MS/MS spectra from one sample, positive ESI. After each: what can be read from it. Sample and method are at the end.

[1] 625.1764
64.017, 34
73.062, 38
82.905, 53
109.029, 48 C6H5O2+
127.040, 41 C6H7O3+
151.039, 999 C8H7O3+
164.911, 46
169.049, 128 C8H9O4+
176.944, 45
214.111, 40
288.125, 46
295.082, 203 C14H15O7+
313.092, 100 C14H17O8+
477.525, 49
625.176, 91 C28H33O16+ (precursor)
Composition C28H33O16+; not identified further. Confidence 1.00. RT = 258 s.
Candidates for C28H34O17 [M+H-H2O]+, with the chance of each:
- 0.10 COc1cc(C(=O)OCC2OC(OC3OC(COC(=O)c4ccc(O)c(OC)c4)C(O)C(O)C3O)C(O)C(O)C2O)ccc1O (in silico)
- 0.08 Brartemicin, Cc1cc(O)cc(O)c1C(=O)OCC1OC(OC2OC(COC(=O)c3c(C)cc(O)cc3O)C(O)C(O)C2O)C(O)C(O)C1O
- 0.82 not listed

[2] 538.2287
64.072, 30
85.029, 49 C4H5O2+
137.060, 999 C8H9O2+
149.060, 34 C9H9O2+
160.989, 35
161.059, 256 C10H9O2+
175.075, 411 C11H11O2+
187.075, 91 C12H11O2+
193.086, 66 C11H13O3+
199.076, 43 C13H11O2+
205.085, 59 C12H13O3+
251.106, 74 C17H15O2+
279.102, 153 C18H15O3+
291.103, 57 C19H15O3+
311.127, 522 C19H19O4+
323.129, 175
329.136, 82
341.137, 125 C20H21O5+
356.298, 34
412.211, 35
450.769, 30
460.006, 34
[M+NH4]+ of C26H32O11. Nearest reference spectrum Dehydrodiconiferyl alcohol 4-O-beta-D-glucopyranoside, C1(c2ccc(OC3OC(CO)C(O)C(O)C3O)c(OC)c2)Oc2c(OC)cc(C=CCO)cc2C1CO; the fit is partial, so an isomer is as likely. RT = 264 s

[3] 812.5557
71.086, 40
82.901, 51
83.086, 33
88.913, 30
95.086, 64 C7H11+
101.110, 34
101.944, 38
172.978, 35
220.977, 36
239.237, 116 C16H31O+
276.819, 45
313.273, 999 C19H37O3+
334.328, 51
334.364, 117
334.406, 56
422.436, 63 C28H56NO+
422.492, 49
537.036, 41
539.288, 117 C25H47O10S+
551.501, 371 C35H67O4+
559.465, 45
746.102, 55
Lipid: SQDG 16:0_16:0 (C41H78O12S, [M+NH4]+). RT = 411 s

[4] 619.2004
52.030, 24
82.896, 35
113.021, 32 C3H6NaO3+
155.070, 27 C8H11O3+
185.043, 54 C6H10NaO5+
201.037, 121 C6H10NaO6+
203.052, 185 C6H12NaO6+
230.055, 124 C11H11NaO4+•
231.062, 65 C11H12NaO4+
232.072, 68 C11H13NaO4+•
233.079, 92 C11H14NaO4+
292.298, 30
334.368, 48
334.403, 83
409.127, 217 C21H22NaO7+
409.175, 37
422.432, 40
530.590, 32
619.199, 999 C28H36NaO14+ (precursor)
Ion C28H36NaO14+, likely [M+Na]+ of C28H36O14; structure open. Confidence 0.96. RT = 283 s

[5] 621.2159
82.904, 40
170.200, 41
177.055, 132 C10H9O3+
178.057, 85
201.038, 201 C6H10NaO6+
201.059, 39
203.052, 89 C6H12NaO6+
232.070, 380 C11H13NaO4+•
233.078, 182 C11H14NaO4+
237.027, 43
266.761, 42
271.249, 48
327.174, 38
334.390, 65
411.142, 277 C21H24NaO7+
422.498, 86
549.921, 47
621.215, 999 C28H38NaO14+ (precursor)
Ion C28H38NaO14+, likely [M+Na]+ of C28H38O14; structure open. Confidence 0.93. RT = 265 s.
Candidates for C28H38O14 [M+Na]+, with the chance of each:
- 0.49 COc1cc(C(OC2OC(CO)C(O)C(O)C2O)C(CO)Oc2c(OC)cc(C=CCO)cc2OC)cc(OC)c1O
- 0.10 COc1cc(C(O)C(COC2OC(CO)C(O)C(O)C2O)Oc2c(OC)cc(CC=CO)cc2OC)cc(OC)c1O
- 0.04 COc1cc(C(O)C(COC2C(O)OC(CO)C(O)C2O)Oc2c(OC)cc(C=CCO)cc2OC)cc(OC)c1O
- 0.37 not listed

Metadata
Organism: Schoenoplectus pungens
Instrument: Orbitrap Fusion
Study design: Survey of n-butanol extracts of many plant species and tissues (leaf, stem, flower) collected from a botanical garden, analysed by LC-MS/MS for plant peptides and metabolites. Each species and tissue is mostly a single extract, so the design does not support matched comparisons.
This injection: material: flower; setting: botanical garden, adult live plants
Study: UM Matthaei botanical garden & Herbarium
